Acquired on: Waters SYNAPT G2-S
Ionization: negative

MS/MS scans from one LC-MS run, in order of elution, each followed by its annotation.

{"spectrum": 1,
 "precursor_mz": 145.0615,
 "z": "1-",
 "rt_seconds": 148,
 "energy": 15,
 "data": [[69.939, 166], [72.889, 190], [84.044, 80], [99.057, 109, "C4H7N2O-"], [109.005, 92], [109.040, 626, "C5H5N2O-"], [110.045, 138], [117.037, 86], [119.032, 109], [127.052, 999, "C5H7N2O2-"], [128.036, 758, "C5H6NO3-"], [145.062, 86, "C5H9N2O3- (precursor)"]]}
Result: Composition C5H9N2O3-; not identified further. Estimated probability 1.00.

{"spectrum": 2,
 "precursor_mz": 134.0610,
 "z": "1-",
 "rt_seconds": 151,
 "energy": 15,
 "data": [[75.936, 234], [77.041, 454, "C6H5-"], [126.063, 221], [134.062, 999, "C8H8NO- (precursor)"]]}
Result: Composition C8H8NO-; not identified further. Possibly formed in the source. Estimated probability 0.92.

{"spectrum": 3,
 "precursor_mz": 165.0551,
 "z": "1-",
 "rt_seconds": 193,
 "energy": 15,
 "data": [[52.069, 26], [91.055, 28], [100.873, 95], [102.038, 51], [106.043, 999], [107.044, 71], [107.049, 59, "C7H7O-"], [119.050, 782, "C8H7O-"], [120.054, 236], [121.065, 733, "C8H9O-"], [122.071, 113], [147.045, 35], [153.090, 44], [165.057, 44, "C9H9O3- (precursor)"]]}
Result: Composition C9H9O3-; not identified further. Estimated probability 1.00.

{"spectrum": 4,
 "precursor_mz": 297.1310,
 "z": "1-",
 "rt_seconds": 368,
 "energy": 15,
 "data": [[135.045, 457, "C8H7O2-"], [148.053, 105], [150.068, 544], [151.072, 80], [161.060, 294, "C10H9O2-"], [165.091, 999, "C10H13O2-"], [166.094, 136], [176.047, 184], [187.076, 67, "C12H11O2-"], [191.070, 213, "C11H11O3-"], [217.122, 228, "C14H17O2-"], [235.132, 314], [253.143, 365, "C14H21O4-"], [297.132, 638, "C15H21O6- (precursor)"]]}
Result: Likely formula C15H22O6 ([M-H]-, ion C15H21O6-). Estimated probability 0.98.
